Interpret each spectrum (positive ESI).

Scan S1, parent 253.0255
high, above 30% of base peak:
253.025 [C8H10N2NaO4S+ (precursor)]
mid, 5-30%:
84.960 209.000 [C6H6N2NaO3S+ loss of C2H4O] 153.066 [C7H9N2O2+ loss of CHNaO2S] 197.118 151.050 [C7H7N2O2+] 236.082 70.066 [C4H8N+] 222.980
low, below 5%:
212.996 224.996 221.000 [C7H6N2NaO3S+ loss of CH4O] 141.054 [C7H9O3+] 105.070 [C8H9+] 194.985 227.013 240.989 102.970 57.071 [C4H9+] 99.099 179.106 85.019
ID: [M+Na]+ of C8H10N2O4S: Asulam, COC(=O)NS(=O)(=O)c1ccc(N)cc1. Class: Benzene and substituted derivatives. Another ion of the same compound would help confirm this. Retention 0.9 min.

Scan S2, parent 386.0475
high, above 30% of base peak:
156.012 [C6H6NO2S+]
mid, 5-30%:
108.045 [C6H6NO+] 329.026 [C12H13N2O5S2+ loss of C2H3NO] 156.081 [C11H10N+] 183.092 [C12H11N2+] 92.050 [C6H6N+] 93.058
low, below 5%:
68.050 140.017 223.225 201.048 311.015 166.066 74.097 383.138 263.050 124.023 147.015 137.836 214.004 73.908 345.167 61.082
ID: C14H16N3O6S2+; most likely C14H15N3O6S2 as [M+H]+. No structure assigned. Class: Benzene and substituted derivatives. Retention 1.2 min.
Chance of each structure for C14H15N3O6S2 [M+H]+: Nc1ccc(S(=O)(=O)Nc2ccc(S(=O)(=O)NCC(=O)O)cc2)cc1, p=24% | COC(=O)NS(=O)(=O)c1ccc(NS(=O)(=O)c2ccc(N)cc2)cc1 (in silico), p=3% | something else, p=73%

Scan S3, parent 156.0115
high, above 30% of base peak:
108.045 [C6H6NO+ loss of OS] 92.050 [C6H6N+ loss of O2S] 65.039 [C5H5+ loss of CHNO2S]
mid, 5-30%:
110.060 68.050 [C4H6N+ loss of C2O2S] 86.097 156.011 [C6H6NO2S+ (precursor)]
low, below 5%:
79.019 [C5H3O+ loss of CH3NOS] 96.045 [C5H6NO+ loss of COS] 69.071 80.050 78.034 72.938 69.034 97.029 131.974 132.976 114.966 113.964 120.056 90.948 53.039 55.019 54.035 73.938 100.113 82.029
ID: [M+H-H2O]+ of C6H7NO3S: Sulfanilic acid, Nc1ccc(S(=O)(=O)O)cc1. Class: Benzene and substituted derivatives. Retention 1.7 min.
Chance of each structure for C6H7NO3S [M+H-H2O]+: Sulfanilic acid, Nc1ccc(S(=O)(=O)O)cc1, p=98% | something else, p=2%

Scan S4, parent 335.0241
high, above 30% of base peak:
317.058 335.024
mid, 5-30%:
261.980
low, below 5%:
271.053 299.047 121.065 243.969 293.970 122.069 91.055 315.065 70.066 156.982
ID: Not annotated. Retention 1.8 min.

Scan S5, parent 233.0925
high, above 30% of base peak:
163.050 [C8H7N2O2+ loss of C4H6O]
mid, 5-30%:
71.050 [C4H7O+] 146.060 [C9H8NO+ loss of C3H5NO2] 188.107 120.081 [C8H10N+] 233.092 [C12H13N2O3+ (precursor)] 146.024 216.102 140.035 [C6H6NO3+ loss of C6H7N]
low, below 5%:
86.097 60.081 94.065 84.081 105.034 215.082 187.087 188.142 70.066 69.034
ID: C12H13N2O3+; most likely C12H12N2O3 as [M+H]+. No structure assigned. Retention 2.0 min.

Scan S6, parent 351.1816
high, above 30% of base peak:
351.182 [C20H23N4O2+ (precursor)] 334.155 [C20H20N3O2+ loss of NH3]
mid, 5-30%:
207.092 [C14H11N2+] 280.108 [C16H14N3O2+ loss of C4H9N] 224.118 [C14H14N3+] 183.092 [C12H11N2+] 236.118 [C15H14N3+] 72.081 [C4H10N+] 252.115 195.092 [C13H11N2+] 209.107 [C14H13N2+] 208.100 [C14H12N2+•] 219.150 [C13H19N2O+]
low, below 5%:
252.089 182.084 141.102 [C7H13N2O+] 169.098 [C8H13N2O2+] 323.189 74.097 [C4H12N+] 253.096 240.089 247.143 163.086 [C9H11N2O+] 181.076 [C12H9N2+] 135.092 278.164 158.062 111.075 100.892
ID: Best ion formula, uncertain: C20H23N4O2+. Retention 2.2 min.

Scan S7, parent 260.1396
high, above 30% of base peak:
173.071 [C10H9N2O+ loss of C4H9NO]
mid, 5-30%:
130.065 [C9H8N+] 175.087 [C10H11N2O+ loss of C4H7NO] 158.060 [C10H8NO+] 145.076 [C9H9N2+]
low, below 5%:
199.123 [C13H15N2+ loss of CH3NO2] 243.113 260.141 [C14H18N3O2+ (precursor)] 147.064 215.118 118.065 146.060 60.081 242.100
ID: C14H18N3O2+; most likely C14H17N3O2 as [M+H]+. No structure assigned. Retention 2.2 min.

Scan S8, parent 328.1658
high, above 30% of base peak:
328.166 [C18H22N3O3+ (precursor)] 292.144 [C18H18N3O+ loss of 2 H2O] 310.155 [C18H20N3O2+ loss of H2O] 250.134 [C16H16N3+ loss of C2H6O3]
mid, 5-30%:
175.086 [C10H11N2O+] 130.066 [C9H8N+] 222.124 [C11H16N3O2+] 147.092 [C9H11N2+] 167.118 [C9H15N2O+] 305.035 264.150 [C17H18N3+ loss of CH2O2 + H2O] 274.134 [C18H16N3+ loss of 3 H2O] 193.098 [C10H13N2O2+] 169.076 [C11H9N2+] 106.066 [C7H8N+] 74.097 [C4H12N+] 151.087 [C8H11N2O+] 280.145 [C17H18N3O+ loss of CH4O2]
low, below 5%:
107.049 [C7H7O+] 61.029 [C2H5O2+] 238.135 [C15H16N3+ loss of C3H6O3] 205.965 266.128 72.081 [C4H10N+] 171.093 [C11H11N2+] 98.133 133.076 [C8H9N2+]
ID: C18H22N3O3+; most likely C18H21N3O3 as [M+H]+. No structure assigned. Retention 2.3 min.

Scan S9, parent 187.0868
high, above 30% of base peak:
170.060 [C11H8NO+ loss of NH3] 187.087 [C11H11N2O+ (precursor)] 144.081 [C10H10N+ loss of HNCO]
mid, 5-30%:
159.092 [C10H11N2+ loss of CO] 142.065 [C10H8N+ loss of CH3NO] 132.081 [C9H10N+ loss of C2HNO]
low, below 5%:
172.100 115.054 117.070 134.962 55.935 117.959 160.112 118.968 130.065 [C9H8N+ loss of C2H3NO] 158.084 170.094 88.022 158.060 [C10H8NO+ loss of CH3N] 171.091
ID: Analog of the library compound (c1coc(CNCCc2c[nH]c3ccccc23)c1); mass difference -54.0470, -C4H6. Ion C11H11N2O+, neutral C11H10N2O. Treat the relationship as a lead only. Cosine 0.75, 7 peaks. Retention 2.8 min.

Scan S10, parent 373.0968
high, above 30% of base peak:
156.011 [C6H6NO2S+] 108.045 [C6H6NO+] 157.076 [C10H9N2+] 118.065 [C8H8N+]
mid, 5-30%:
175.087 [C10H11N2O+] 201.066 144.044 [C9H6NO+] 158.060 [C10H8NO+] 68.050 [C4H6N+] 92.050 [C6H6N+] 200.082 [C11H10N3O+] 74.097 130.065 [C9H8N+] 101.035 [C3H5N2O2+]
low, below 5%:
303.335 73.040 273.068 173.071 92.889
ID: C17H17N4O4S+; most likely C17H16N4O4S as [M+H]+. No structure assigned. Retention 2.9 min.

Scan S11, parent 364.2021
high, above 30% of base peak:
220.112 [C16H14N+] 132.081 [C9H10N+]
mid, 5-30%:
120.081 [C8H10N+] 277.134 [C18H17N2O+ loss of C4H9NO] 219.149 [C13H19N2O+] 219.112 [C12H15N2O2+] 72.081 [C4H10N+] 346.191 219.945
low, below 5%:
74.097 [C4H12N+] 219.921 259.123 [C18H15N2+] 91.055 130.066 220.087 303.322 251.081 247.108 158.196 288.298
ID: C22H26N3O2+; most likely C22H25N3O2 as [M+H]+. No structure assigned. Retention 3.0 min.

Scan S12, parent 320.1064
high, above 30% of base peak:
105.070 [C8H9+] 156.011 [C6H6NO2S+] 122.097 [C8H12N+]
mid, 5-30%:
108.045 [C6H6NO+] 92.050 [C6H6N+] 68.050 [C4H6N+]
low, below 5%:
218.773 173.038 110.060 155.028 320.107 [C15H18N3O3S+ (precursor)] 79.018
ID: C15H18N3O3S+; most likely C15H17N3O3S as [M+H]+. No structure assigned. Class: Benzene and substituted derivatives. Retention 3.1 min.
Chance of each structure for C15H17N3O3S [M+H]+: Nc1ccc(S(=O)(=O)NC(=O)NCCc2ccccc2)cc1 (in silico), p=23% | something else, p=77%

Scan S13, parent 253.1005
high, above 30% of base peak:
253.100 [C12H17N2O2S+ (precursor)] 173.120 [C12H15N+•] 158.097 [C11H12N+ loss of CH5NO2S]
mid, 5-30%:
131.073 [C9H9N+•] 172.112 [C12H14N+ loss of H3NO2S]
low, below 5%:
194.027 [C9H8NO2S+ loss of C3H9N] 86.097 [C5H12N+] 197.118 57.071 [C4H9+] 94.066 [C6H8N+] 148.076 [C9H10NO+] 157.089 141.055 197.037 144.082 158.073 212.150 223.053 117.057 207.132 125.889 236.074 179.108 156.101 204.191 121.100 96.002
ID: C12H17N2O2S+; most likely C12H16N2O2S as [M+H]+. No structure assigned. Retention 3.2 min.

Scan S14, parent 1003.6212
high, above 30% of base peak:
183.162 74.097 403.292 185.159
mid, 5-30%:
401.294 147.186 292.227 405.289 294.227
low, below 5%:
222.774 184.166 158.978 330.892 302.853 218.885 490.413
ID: Unassigned. Retention 3.5 min.

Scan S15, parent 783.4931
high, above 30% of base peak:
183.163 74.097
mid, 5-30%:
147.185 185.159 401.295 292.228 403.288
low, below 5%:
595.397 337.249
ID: No annotation. Retention 3.6 min.

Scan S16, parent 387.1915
high, above 30% of base peak:
176.071 [C10H10NO2+] 244.133 [C15H18NO2+]
mid, 5-30%:
106.065 [C7H8N+] 69.070 [C5H9+] 116.071 [C5H10NO2+] 105.070 [C8H9+]
low, below 5%:
244.106 272.129 [C16H18NO3+] 256.143 118.065 74.097 229.097 205.988 131.049 112.025 236.747
ID: Best ion formula, uncertain: C21H27N2O5+. Retention 3.7 min.

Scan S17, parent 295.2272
high, above 30% of base peak:
71.086 [C5H11+] 99.081 [C6H11O+] 67.055 [C5H7+] 277.217 [C18H29O2+ loss of H2O] 81.070 [C6H9+] 97.102 [C7H13+] 109.102 [C8H13+] 107.086 [C8H11+] 95.086 [C7H11+] 55.055 [C4H7+] 295.230 [C18H31O3+ (precursor)] 83.086 [C6H11+] 93.070 [C7H9+]
mid, 5-30%:
163.112 [C11H15O+] 79.055 [C6H7+] 135.117 [C10H15+] 69.071 [C5H9+] 121.101 [C9H13+] 218.968 125.096 [C8H13O+] 119.086 [C9H11+] 57.071 [C4H9+] 151.112 [C10H15O+] 74.097 105.070 [C8H9+] 145.102 [C11H13+] 83.050 [C5H7O+] 91.055 [C7H7+] 161.133 [C12H17+] 85.065 [C5H9O+] 141.128 [C9H17O+] 71.050 [C4H7O+] 97.065 [C6H9O+] 133.102 [C10H13+] 149.133 [C11H17+] 147.117 [C11H15+]
ID: Composition C18H31O3+; not identified further. Retention 3.9 min.

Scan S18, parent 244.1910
high, above 30% of base peak:
72.081 [C4H10N+] 118.087 [C5H12NO2+] 57.071 [C4H9+]
mid, 5-30%:
127.112 [C8H15O+]
low, below 5%:
55.055 109.101 67.055 198.185
ID: C13H26NO3+; most likely C13H25NO3 as [M+H]+. No structure assigned. Class: Carboxylic acids and derivatives. Retention 4.0 min.
Chance of each structure for C13H25NO3 [M+H]+: 2-(octanoylamino)pentanoic acid, CCCCCCCC(=O)NC(CCC)C(=O)O, p=43% | Val-C8:0, CCCCCCCC(=O)NC(C(=O)O)C(C)C, p=11% | something else, p=46%

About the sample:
Species: Bacillus subtilis
Study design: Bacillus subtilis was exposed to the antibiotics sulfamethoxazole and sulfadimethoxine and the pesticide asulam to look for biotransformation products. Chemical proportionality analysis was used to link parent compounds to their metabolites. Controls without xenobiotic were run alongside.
Treatment: asulam
Data set: ChemProp2-Xenobiotic Metabolism
